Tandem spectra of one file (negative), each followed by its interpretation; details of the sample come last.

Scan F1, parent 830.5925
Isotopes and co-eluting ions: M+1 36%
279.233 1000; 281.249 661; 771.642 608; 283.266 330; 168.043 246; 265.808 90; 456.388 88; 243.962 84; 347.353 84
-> C45H85NO10P-; most likely C44H84NO8P as [M+HCOO]-. No structure assigned. Class: Glycerophospholipids. Confidence 0.96. It comes off at 5.4 min. Collision energy 30.
Annotated peaks: m/z 283.266 C18H35O2- | m/z 281.249 C18H33O2- | m/z 279.233 C18H31O2- | m/z 168.043 C4H11NO4P-

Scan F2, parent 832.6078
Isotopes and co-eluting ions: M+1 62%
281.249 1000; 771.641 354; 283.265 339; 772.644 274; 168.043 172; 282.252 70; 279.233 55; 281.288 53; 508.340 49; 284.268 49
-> Lipid PC 36:1 (C44H86NO8P, [M+HCOO]-); chains and positions are not fixed. Confidence 0.98. It comes off at 5.4 min. Collision energy 30.
Annotated peaks: m/z 508.340 C25H51NO7P- | m/z 283.265 C18H35O2- | m/z 281.249 C18H33O2- | m/z 279.233 C18H31O2- | m/z 168.043 C4H11NO4P-

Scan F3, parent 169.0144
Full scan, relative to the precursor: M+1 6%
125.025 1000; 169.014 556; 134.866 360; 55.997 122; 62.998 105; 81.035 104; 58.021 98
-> C7H5O5-; most likely C7H6O5 as [M-H]-. No structure assigned. Confidence 0.95. It comes off at 5.1 min. Collision energy 30.
Candidates for C7H6O5 [M-H]-, with the chance of each: Phloroglucinol carboxylic acid, O=C(O)c1c(O)cc(O)cc1O: 0.43 | Gallic acid, O=C(O)c1cc(O)c(O)c(O)c1: 0.14 | 2,3-dihydroxy-6-oxocyclohexa-1,3-diene-1-carboxylic acid, O=C(O)C1=C(O)C(O)=CCC1=O: 0.08 | other: 0.35
Annotated peaks: m/z 169.014 C7H5O5- (precursor) | m/z 125.025 C6H5O3- (loss of CO2) | m/z 81.035 C5H5O- (loss of C2O4)

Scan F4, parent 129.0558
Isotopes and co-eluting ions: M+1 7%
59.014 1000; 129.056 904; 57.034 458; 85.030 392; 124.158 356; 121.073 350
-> C6H9O3-; most likely C6H10O3 as [M-H]-. No structure assigned. Confidence 0.98. It comes off at 5.1 min. Collision energy 30.
Candidates for C6H10O3 [M-H]-, with the chance of each: 4-Acetylbutyric acid, CC(=O)CCCC(=O)O: 0.24 | Mevalolactone, CC1(O)CCOC(=O)C1: 0.08 | 3-hydroxy-4-methyloxolane-2-carbaldehyde, CC1COC(C=O)C1O: 0.04 | other: 0.64
Annotated peaks: m/z 129.056 C6H9O3- (precursor) | m/z 85.030 C4H5O2- (loss of C2H4O) | m/z 59.014 C2H3O2- (loss of C4H6O) | m/z 57.034 C3H5O- (loss of C3H4O2)

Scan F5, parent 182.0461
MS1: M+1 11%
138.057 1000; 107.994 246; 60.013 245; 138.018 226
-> C8H8NO4-; most likely C8H9NO4 as [M-H]-. No structure assigned. Confidence 0.96. It comes off at 5.0 min. Collision energy 30.
Candidates for C8H9NO4 [M-H]-, with the chance of each: Dihydroxyphenylglycine, NC(C(=O)O)c1cc(O)cc(O)c1: 0.30 | other: 0.70
Annotated peaks: m/z 138.057 C7H8NO2- (loss of CO2)

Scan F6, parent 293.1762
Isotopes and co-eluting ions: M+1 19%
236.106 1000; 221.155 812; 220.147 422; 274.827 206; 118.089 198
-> Ion formula C17H25O4-; adduct and structure open. Class: Prenol lipids. Confidence 1.00. It comes off at 5.5 min. Collision energy 30.
Annotated peaks: m/z 236.106 C13H16O4-• | m/z 221.155 C14H21O2- (loss of C3H4O2) | m/z 220.147 C14H20O2-•

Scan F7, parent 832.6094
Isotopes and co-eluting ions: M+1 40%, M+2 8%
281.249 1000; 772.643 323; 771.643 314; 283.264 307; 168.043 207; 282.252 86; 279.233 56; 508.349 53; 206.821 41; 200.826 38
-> Lipid PC 36:1 (C44H86NO8P, [M+HCOO]-); chains and positions are not fixed. Confidence 0.97. It comes off at 5.3 min. Collision energy 30.
Annotated peaks: m/z 283.264 C18H35O2- | m/z 281.249 C18H33O2- | m/z 279.233 C18H31O2- | m/z 168.043 C4H11NO4P-

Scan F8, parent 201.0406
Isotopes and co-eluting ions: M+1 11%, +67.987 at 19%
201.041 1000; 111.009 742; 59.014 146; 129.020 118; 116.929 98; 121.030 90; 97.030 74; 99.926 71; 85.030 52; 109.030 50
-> Ion formula C8H9O6-; adduct and structure open. Confidence 1.00. It comes off at 5.4 min. Collision energy 30.
Annotated peaks: m/z 201.041 C8H9O6- (precursor) | m/z 129.020 C5H5O4- (loss of C3H4O2) | m/z 121.030 C7H5O2- (loss of CH4O4) | m/z 111.009 C5H3O3- (loss of C3H6O3) | m/z 109.030 C6H5O2- (loss of C2H4O4) | m/z 97.030 C5H5O2- | m/z 85.030 C4H5O2- | m/z 59.014 C2H3O2-

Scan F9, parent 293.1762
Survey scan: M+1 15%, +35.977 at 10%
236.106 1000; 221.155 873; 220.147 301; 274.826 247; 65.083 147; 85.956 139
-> C17H25O4-; most likely C17H26O4 as [M-H]-. No structure assigned. Confidence 0.96. It comes off at 5.3 min. Collision energy 30.
Candidates for C17H26O4 [M-H]-, with the chance of each: CC(C)(C)C1=CC(O)(CCC(=O)O)C=C(C(C)(C)C)C1=O: 0.36 | CCOC(=O)C1=CC(O)(C(C)(C)C)C(=O)C(C(C)(C)C)=C1: 0.04 | (3,5-ditert-butyl-4-hydroxyphenyl) 3-hydroxypropanoate, CC(C)(C)c1cc(OC(=O)CCO)cc(C(C)(C)C)c1O: 0.04 | other: 0.56
Annotated peaks: m/z 236.106 C13H16O4-• | m/z 221.155 C14H21O2- (loss of C3H4O2) | m/z 220.147 C14H20O2-•

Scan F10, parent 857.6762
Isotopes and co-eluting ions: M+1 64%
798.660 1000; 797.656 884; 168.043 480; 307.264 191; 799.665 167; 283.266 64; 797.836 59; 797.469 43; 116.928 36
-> Fragments are those of a sphingomyelin. Mass fits SM 42:2;O2, C47H93N2O6P, as [M+HCOO]-. Sum composition; the individual chains are not resolved. It comes off at 5.5 min. Collision energy 30.
Annotated peaks: m/z 797.656 C46H90N2O6P- (loss of C2H4O2) | m/z 307.264 C20H35O2- | m/z 283.266 C18H35O2- | m/z 168.043 C4H11NO4P-

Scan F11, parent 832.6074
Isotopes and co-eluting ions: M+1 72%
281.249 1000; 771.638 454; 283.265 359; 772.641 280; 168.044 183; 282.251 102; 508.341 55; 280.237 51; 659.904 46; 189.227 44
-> Lipid PC 36:1 (C44H86NO8P, [M+HCOO]-); chains and positions are not fixed. Confidence 0.97. It comes off at 5.2 min. Collision energy 30.
Annotated peaks: m/z 508.341 C25H51NO7P- | m/z 283.265 C18H35O2- | m/z 281.249 C18H33O2- | m/z 168.044 C4H11NO4P-

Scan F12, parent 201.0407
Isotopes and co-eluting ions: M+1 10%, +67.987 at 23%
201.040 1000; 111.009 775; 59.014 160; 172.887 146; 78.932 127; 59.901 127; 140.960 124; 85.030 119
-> Ion formula C8H9O6-; adduct and structure open. Confidence 0.99. It comes off at 5.0 min. Collision energy 30.
Candidates for C8H10O6 [M-H]-, with the chance of each: 3-ethoxycarbonylpent-2-enedioic acid, CCOC(=O)C(=CC(=O)O)CC(=O)O: 0.06 | Ethyl aconitate, CCOC(=O)C=C(CC(=O)O)C(=O)O: 0.06 | C=C(CC(=O)OC1OC1CO)C(=O)O: 0.04 | other: 0.84
Annotated peaks: m/z 201.040 C8H9O6- (precursor) | m/z 111.009 C5H3O3- (loss of C3H6O3) | m/z 85.030 C4H5O2- | m/z 59.014 C2H3O2-

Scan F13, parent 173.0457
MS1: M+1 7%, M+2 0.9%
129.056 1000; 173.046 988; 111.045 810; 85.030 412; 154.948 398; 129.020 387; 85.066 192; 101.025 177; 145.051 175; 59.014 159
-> Ion formula C7H9O5-; adduct and structure open. Confidence 1.00. It comes off at 5.4 min. Collision energy 30.
Annotated peaks: m/z 173.046 C7H9O5- (precursor) | m/z 145.051 C6H9O4- (loss of CO) | m/z 129.056 C6H9O3- (loss of CO2) | m/z 129.020 C5H5O4- (loss of C2H4O) | m/z 111.045 C6H7O2- (loss of CH2O3) | m/z 101.025 C4H5O3- (loss of C3H4O2) | m/z 85.066 C5H9O- (loss of C2O4) | m/z 85.030 C4H5O2- (loss of C3H4O3) | m/z 59.014 C2H3O2-

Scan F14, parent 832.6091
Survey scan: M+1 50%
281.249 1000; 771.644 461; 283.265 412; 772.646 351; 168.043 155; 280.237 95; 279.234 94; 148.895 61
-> Lipid PC 36:1 (C44H86NO8P, [M+HCOO]-); chains and positions are not fixed. Confidence 0.97. It comes off at 5.2 min. Collision energy 30.
Annotated peaks: m/z 283.265 C18H35O2- | m/z 281.249 C18H33O2- | m/z 279.234 C18H31O2- | m/z 168.043 C4H11NO4P-

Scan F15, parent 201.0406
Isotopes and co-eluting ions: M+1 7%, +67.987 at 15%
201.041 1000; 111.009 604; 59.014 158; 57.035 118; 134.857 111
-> Ion formula C8H9O6-; adduct and structure open. Confidence 0.98. It comes off at 5.1 min. Collision energy 30.
Candidates for C8H10O6 [M-H]-, with the chance of each: C=C(CC(=O)OC1OC1CO)C(=O)O: 0.37 | 2-(1,2-dihydroxypropyl)-1,3-dioxepine-4,7-dione, CC(O)C(O)C1OC(=O)C=CC(=O)O1: 0.16 | 2-[2-(2-ethoxy-2-oxoethyl)-3-oxooxiran-2-yl]acetic acid, CCOC(=O)CC1(CC(=O)O)OC1=O: 0.10 | other: 0.37
Annotated peaks: m/z 201.041 C8H9O6- (precursor) | m/z 111.009 C5H3O3- (loss of C3H6O3) | m/z 59.014 C2H3O2- | m/z 57.035 C3H5O-

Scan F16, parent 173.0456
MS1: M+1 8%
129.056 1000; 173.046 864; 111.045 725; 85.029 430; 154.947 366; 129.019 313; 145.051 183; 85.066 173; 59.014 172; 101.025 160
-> Ion formula C7H9O5-; adduct and structure open. Confidence 1.00. It comes off at 5.5 min. Collision energy 30.
Annotated peaks: m/z 173.046 C7H9O5- (precursor) | m/z 145.051 C6H9O4- (loss of CO) | m/z 129.056 C6H9O3- (loss of CO2) | m/z 129.019 C5H5O4- (loss of C2H4O) | m/z 111.045 C6H7O2- (loss of CH2O3) | m/z 101.025 C4H5O3- (loss of C3H4O2) | m/z 85.066 C5H9O- (loss of C2O4) | m/z 85.029 C4H5O2- (loss of C3H4O3) | m/z 59.014 C2H3O2-

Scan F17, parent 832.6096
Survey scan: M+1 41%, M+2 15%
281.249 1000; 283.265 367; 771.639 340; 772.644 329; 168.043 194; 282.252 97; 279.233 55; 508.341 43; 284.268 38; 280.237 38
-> Lipid PC 36:1 (C44H86NO8P, [M+HCOO]-); chains and positions are not fixed. Confidence 0.98. It comes off at 5.4 min. Collision energy 30.
Annotated peaks: m/z 508.341 C25H51NO7P- | m/z 283.265 C18H35O2- | m/z 281.249 C18H33O2- | m/z 279.233 C18H31O2- | m/z 168.043 C4H11NO4P-

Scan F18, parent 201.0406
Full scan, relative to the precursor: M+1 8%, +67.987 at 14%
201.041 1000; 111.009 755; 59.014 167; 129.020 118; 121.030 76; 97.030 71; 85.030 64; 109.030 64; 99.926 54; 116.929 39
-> Ion formula C8H9O6-; adduct and structure open. Confidence 1.00. It comes off at 5.3 min. Collision energy 30.
Annotated peaks: m/z 201.041 C8H9O6- (precursor) | m/z 129.020 C5H5O4- (loss of C3H4O2) | m/z 121.030 C7H5O2- (loss of CH4O4) | m/z 111.009 C5H3O3- (loss of C3H6O3) | m/z 109.030 C6H5O2- (loss of C2H4O4) | m/z 97.030 C5H5O2- | m/z 85.030 C4H5O2- | m/z 59.014 C2H3O2-

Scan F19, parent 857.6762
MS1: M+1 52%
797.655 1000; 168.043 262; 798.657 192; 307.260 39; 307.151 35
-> Level 3: SM 42:2;O2 | C47H93N2O6P | [M+HCOO]-. It comes off at 5.2 min. Collision energy 30.
Annotated peaks: m/z 797.655 C46H90N2O6P- (loss of C2H4O2) | m/z 168.043 C4H11NO4P-

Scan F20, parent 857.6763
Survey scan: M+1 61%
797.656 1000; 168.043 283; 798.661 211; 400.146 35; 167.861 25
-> Lipid: SM 42:2;O2 (C47H93N2O6P, [M+HCOO]-). It comes off at 5.3 min. Collision energy 30.
Annotated peaks: m/z 797.656 C46H90N2O6P- (loss of C2H4O2) | m/z 168.043 C4H11NO4P-

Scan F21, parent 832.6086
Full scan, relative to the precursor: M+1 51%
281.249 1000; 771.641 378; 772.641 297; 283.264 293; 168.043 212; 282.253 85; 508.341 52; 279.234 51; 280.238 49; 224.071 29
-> Lipid PC 36:1 (C44H86NO8P, [M+HCOO]-); chains and positions are not fixed. Confidence 0.98. It comes off at 5.5 min. Collision energy 30.
Annotated peaks: m/z 508.341 C25H51NO7P- | m/z 283.264 C18H35O2- | m/z 281.249 C18H33O2- | m/z 279.234 C18H31O2- | m/z 168.043 C4H11NO4P-

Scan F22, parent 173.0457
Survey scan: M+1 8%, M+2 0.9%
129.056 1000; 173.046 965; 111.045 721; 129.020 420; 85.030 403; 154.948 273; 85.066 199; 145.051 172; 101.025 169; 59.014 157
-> Ion formula C7H9O5-; adduct and structure open. Confidence 1.00. It comes off at 5.3 min. Collision energy 30.
Annotated peaks: m/z 173.046 C7H9O5- (precursor) | m/z 145.051 C6H9O4- (loss of CO) | m/z 129.056 C6H9O3- (loss of CO2) | m/z 129.020 C5H5O4- (loss of C2H4O) | m/z 111.045 C6H7O2- (loss of CH2O3) | m/z 101.025 C4H5O3- (loss of C3H4O2) | m/z 85.066 C5H9O- (loss of C2O4) | m/z 85.030 C4H5O2- (loss of C3H4O3) | m/z 59.014 C2H3O2-

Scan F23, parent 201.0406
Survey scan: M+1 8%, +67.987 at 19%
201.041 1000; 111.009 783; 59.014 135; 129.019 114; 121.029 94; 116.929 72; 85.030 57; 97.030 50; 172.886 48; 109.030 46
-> Ion formula C8H9O6-; adduct and structure open. Confidence 1.00. It comes off at 5.3 min. Collision energy 30.
Annotated peaks: m/z 201.041 C8H9O6- (precursor) | m/z 129.019 C5H5O4- (loss of C3H4O2) | m/z 121.029 C7H5O2- (loss of CH4O4) | m/z 111.009 C5H3O3- (loss of C3H6O3) | m/z 109.030 C6H5O2- (loss of C2H4O4) | m/z 97.030 C5H5O2- | m/z 85.030 C4H5O2- | m/z 59.014 C2H3O2-

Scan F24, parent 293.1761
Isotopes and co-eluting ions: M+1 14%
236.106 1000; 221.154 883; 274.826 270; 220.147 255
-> C17H25O4-; most likely C17H26O4 as [M-H]-. No structure assigned. Confidence 0.98. It comes off at 5.4 min. Collision energy 30.
Candidates for C17H26O4 [M-H]-, with the chance of each: CC(C)(C)C1=CC(O)(CCC(=O)O)C=C(C(C)(C)C)C1=O: 0.36 | CCOC(=O)C1=CC(O)(C(C)(C)C)C(=O)C(C(C)(C)C)=C1: 0.04 | (3,5-ditert-butyl-4-hydroxyphenyl) 3-hydroxypropanoate, CC(C)(C)c1cc(OC(=O)CCO)cc(C(C)(C)C)c1O: 0.04 | other: 0.56
Annotated peaks: m/z 236.106 C13H16O4-• | m/z 221.154 C14H21O2- (loss of C3H4O2) | m/z 220.147 C14H20O2-•

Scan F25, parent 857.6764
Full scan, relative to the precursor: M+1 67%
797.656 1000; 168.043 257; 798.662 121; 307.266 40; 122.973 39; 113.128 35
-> [M+HCOO]- of SM 42:2;O2, C47H93N2O6P (rule-based lipid annotation). It comes off at 5.1 min. Collision energy 30.
Annotated peaks: m/z 797.656 C46H90N2O6P- (loss of C2H4O2) | m/z 168.043 C4H11NO4P-

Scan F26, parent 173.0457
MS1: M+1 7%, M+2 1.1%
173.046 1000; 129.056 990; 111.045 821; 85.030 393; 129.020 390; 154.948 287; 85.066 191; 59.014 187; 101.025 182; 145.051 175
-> C7H9O5-; most likely C7H10O5 as [M-H]-. No structure assigned. Confidence 0.99. It comes off at 5.1 min. Collision energy 30.
Candidates for C7H10O5 [M-H]-, with the chance of each: 2-Oxoheptanedioic acid, O=C(O)CCCCC(=O)C(=O)O: 0.30 | C=C(C(=O)O)C(O)CCC(=O)O (in silico): 0.05 | 2-(2-oxoethyl)pentanedioic acid, O=CCC(CCC(=O)O)C(=O)O: 0.04 | O=C(O)CCC1OC(=O)CC1O (in silico): 0.03 | other: 0.58
Annotated peaks: m/z 173.046 C7H9O5- (precursor) | m/z 145.051 C6H9O4- (loss of CO) | m/z 129.056 C6H9O3- (loss of CO2) | m/z 129.020 C5H5O4- (loss of C2H4O) | m/z 111.045 C6H7O2- (loss of CH2O3) | m/z 101.025 C4H5O3- (loss of C3H4O2) | m/z 85.066 C5H9O- (loss of C2O4) | m/z 85.030 C4H5O2- (loss of C3H4O3) | m/z 59.014 C2H3O2-

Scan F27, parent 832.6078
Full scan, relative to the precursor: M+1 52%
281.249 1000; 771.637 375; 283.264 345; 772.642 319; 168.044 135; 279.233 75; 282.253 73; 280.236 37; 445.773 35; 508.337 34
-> Lipid PC 36:1 (C44H86NO8P, [M+HCOO]-); chains and positions are not fixed. Confidence 0.98. It comes off at 5.3 min. Collision energy 30.
Annotated peaks: m/z 283.264 C18H35O2- | m/z 281.249 C18H33O2- | m/z 279.233 C18H31O2- | m/z 168.044 C4H11NO4P-

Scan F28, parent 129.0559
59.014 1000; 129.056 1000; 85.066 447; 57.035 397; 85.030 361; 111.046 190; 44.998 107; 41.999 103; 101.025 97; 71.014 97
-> Ion formula C6H9O3-; adduct and structure open. Confidence 1.00. It comes off at 5.1 min. Collision energy 30.
Annotated peaks: m/z 129.056 C6H9O3- (precursor) | m/z 111.046 C6H7O2- (loss of H2O) | m/z 101.025 C4H5O3- (loss of C2H4) | m/z 85.066 C5H9O- (loss of CO2) | m/z 85.030 C4H5O2- (loss of C2H4O) | m/z 71.014 C3H3O2- (loss of C3H6O) | m/z 59.014 C2H3O2- (loss of C4H6O) | m/z 57.035 C3H5O- (loss of C3H4O2) | m/z 44.998 CHO2- (loss of C5H8O)

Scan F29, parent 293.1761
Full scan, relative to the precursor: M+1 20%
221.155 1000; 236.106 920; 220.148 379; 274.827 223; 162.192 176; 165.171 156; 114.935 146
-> C17H25O4-; most likely C17H26O4 as [M-H]-. No structure assigned. Confidence 0.95. It comes off at 5.1 min. Collision energy 30.
Candidates for C17H26O4 [M-H]-, with the chance of each: CC(C)(C)C1=CC(O)(CCC(=O)O)C=C(C(C)(C)C)C1=O: 0.36 | CCOC(=O)C1=CC(O)(C(C)(C)C)C(=O)C(C(C)(C)C)=C1: 0.04 | (3,5-ditert-butyl-4-hydroxyphenyl) 3-hydroxypropanoate, CC(C)(C)c1cc(OC(=O)CCO)cc(C(C)(C)C)c1O: 0.04 | other: 0.56
Annotated peaks: m/z 236.106 C13H16O4-• | m/z 221.155 C14H21O2- (loss of C3H4O2) | m/z 220.148 C14H20O2-•

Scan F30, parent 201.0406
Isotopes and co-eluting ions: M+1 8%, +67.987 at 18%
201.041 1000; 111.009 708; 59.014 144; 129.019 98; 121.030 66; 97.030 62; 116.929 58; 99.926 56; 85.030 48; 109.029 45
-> Ion formula C8H9O6-; adduct and structure open. Confidence 1.00. It comes off at 5.5 min. Collision energy 30.
Annotated peaks: m/z 201.041 C8H9O6- (precursor) | m/z 129.019 C5H5O4- (loss of C3H4O2) | m/z 121.030 C7H5O2- (loss of CH4O4) | m/z 111.009 C5H3O3- (loss of C3H6O3) | m/z 109.029 C6H5O2- (loss of C2H4O4) | m/z 97.030 C5H5O2- | m/z 85.030 C4H5O2- | m/z 59.014 C2H3O2-

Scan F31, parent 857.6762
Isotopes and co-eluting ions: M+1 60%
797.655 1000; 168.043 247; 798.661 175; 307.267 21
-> Level 3: SM 42:2;O2 | C47H93N2O6P | [M+HCOO]-. Sum composition; the individual chains are not resolved. It comes off at 5.4 min. Collision energy 30.
Annotated peaks: m/z 797.655 C46H90N2O6P- (loss of C2H4O2) | m/z 168.043 C4H11NO4P-

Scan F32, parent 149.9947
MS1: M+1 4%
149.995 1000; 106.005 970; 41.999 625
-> C5N3O3-; most likely C5HN3O3 as [M-H]-. No structure assigned. Confidence 0.91. It comes off at 5.2 min. Collision energy 30.
Candidates for C5HN3O3 [M-H]-, with the chance of each: [1,3]oxazolo[5,4-d]pyrimidine-2,5-dione, O=C1N=CC2=NC(=O)OC2=N1: 0.20 | other: 0.80
Annotated peaks: m/z 149.995 C5N3O3- (precursor) | m/z 106.005 C4N3O- (loss of CO2)

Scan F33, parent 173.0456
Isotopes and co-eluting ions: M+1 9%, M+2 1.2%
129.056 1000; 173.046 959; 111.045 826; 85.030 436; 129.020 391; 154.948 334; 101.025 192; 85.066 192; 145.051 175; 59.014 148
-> Ion formula C7H9O5-; adduct and structure open. Confidence 1.00. It comes off at 5.4 min. Collision energy 30.
Annotated peaks: m/z 173.046 C7H9O5- (precursor) | m/z 145.051 C6H9O4- (loss of CO) | m/z 129.056 C6H9O3- (loss of CO2) | m/z 129.020 C5H5O4- (loss of C2H4O) | m/z 111.045 C6H7O2- (loss of CH2O3) | m/z 101.025 C4H5O3- (loss of C3H4O2) | m/z 85.066 C5H9O- (loss of C2O4) | m/z 85.030 C4H5O2- (loss of C3H4O3) | m/z 59.014 C2H3O2-

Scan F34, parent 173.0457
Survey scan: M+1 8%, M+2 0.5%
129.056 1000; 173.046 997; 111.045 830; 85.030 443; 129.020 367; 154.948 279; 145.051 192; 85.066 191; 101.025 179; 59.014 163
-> C7H9O5-; most likely C7H10O5 as [M-H]-. No structure assigned. Confidence 0.99. It comes off at 5.0 min. Collision energy 30.
Candidates for C7H10O5 [M-H]-, with the chance of each: 2-Oxoheptanedioic acid, O=C(O)CCCCC(=O)C(=O)O: 0.30 | C=C(C(=O)O)C(O)CCC(=O)O (in silico): 0.05 | 2-(2-oxoethyl)pentanedioic acid, O=CCC(CCC(=O)O)C(=O)O: 0.04 | O=C(O)CCC1OC(=O)CC1O (in silico): 0.03 | other: 0.58
Annotated peaks: m/z 173.046 C7H9O5- (precursor) | m/z 145.051 C6H9O4- (loss of CO) | m/z 129.056 C6H9O3- (loss of CO2) | m/z 129.020 C5H5O4- (loss of C2H4O) | m/z 111.045 C6H7O2- (loss of CH2O3) | m/z 101.025 C4H5O3- (loss of C3H4O2) | m/z 85.066 C5H9O- (loss of C2O4) | m/z 85.030 C4H5O2- (loss of C3H4O3) | m/z 59.014 C2H3O2-

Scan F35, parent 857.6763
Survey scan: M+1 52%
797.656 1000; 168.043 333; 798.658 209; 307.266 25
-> SM 42:2;O2, C47H93N2O6P, [M+HCOO]-; sphingomyelin by its class-specific fragments. It comes off at 5.4 min. Collision energy 30.
Annotated peaks: m/z 797.656 C46H90N2O6P- (loss of C2H4O2) | m/z 168.043 C4H11NO4P-

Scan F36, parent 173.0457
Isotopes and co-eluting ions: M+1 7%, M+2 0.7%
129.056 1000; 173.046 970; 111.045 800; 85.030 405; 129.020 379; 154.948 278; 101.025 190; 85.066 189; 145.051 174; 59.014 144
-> Ion formula C7H9O5-; adduct and structure open. Confidence 1.00. It comes off at 5.2 min. Collision energy 30.
Annotated peaks: m/z 173.046 C7H9O5- (precursor) | m/z 145.051 C6H9O4- (loss of CO) | m/z 129.056 C6H9O3- (loss of CO2) | m/z 129.020 C5H5O4- (loss of C2H4O) | m/z 111.045 C6H7O2- (loss of CH2O3) | m/z 101.025 C4H5O3- (loss of C3H4O2) | m/z 85.066 C5H9O- (loss of C2O4) | m/z 85.030 C4H5O2- (loss of C3H4O3) | m/z 59.014 C2H3O2-

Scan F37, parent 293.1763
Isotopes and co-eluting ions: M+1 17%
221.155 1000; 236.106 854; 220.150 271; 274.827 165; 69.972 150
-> Ion formula C17H25O4-; adduct and structure open. Class: Prenol lipids. Confidence 1.00. It comes off at 5.1 min. Collision energy 30.
Annotated peaks: m/z 236.106 C13H16O4-• | m/z 221.155 C14H21O2- (loss of C3H4O2)

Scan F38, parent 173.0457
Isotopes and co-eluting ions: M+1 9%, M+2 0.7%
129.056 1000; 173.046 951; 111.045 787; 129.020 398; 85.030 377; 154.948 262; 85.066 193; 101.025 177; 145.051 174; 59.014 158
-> C7H9O5-; most likely C7H10O5 as [M-H]-. No structure assigned. Confidence 0.99. It comes off at 5.1 min. Collision energy 30.
Candidates for C7H10O5 [M-H]-, with the chance of each: 2-Oxoheptanedioic acid, O=C(O)CCCCC(=O)C(=O)O: 0.30 | C=C(C(=O)O)C(O)CCC(=O)O (in silico): 0.05 | 2-(2-oxoethyl)pentanedioic acid, O=CCC(CCC(=O)O)C(=O)O: 0.04 | O=C(O)CCC1OC(=O)CC1O (in silico): 0.03 | other: 0.58
Annotated peaks: m/z 173.046 C7H9O5- (precursor) | m/z 145.051 C6H9O4- (loss of CO) | m/z 129.056 C6H9O3- (loss of CO2) | m/z 129.020 C5H5O4- (loss of C2H4O) | m/z 111.045 C6H7O2- (loss of CH2O3) | m/z 101.025 C4H5O3- (loss of C3H4O2) | m/z 85.066 C5H9O- (loss of C2O4) | m/z 85.030 C4H5O2- (loss of C3H4O3) | m/z 59.014 C2H3O2-

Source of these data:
MS platform: Thermo Orbitrap Exploris 120
Strain: isolate D73
Group: psychrophile
Material: sterilized milk culture
Method: negative ion mode
Treatment: psychrophilic isolate inoculated, 6.5 C for 10 days
This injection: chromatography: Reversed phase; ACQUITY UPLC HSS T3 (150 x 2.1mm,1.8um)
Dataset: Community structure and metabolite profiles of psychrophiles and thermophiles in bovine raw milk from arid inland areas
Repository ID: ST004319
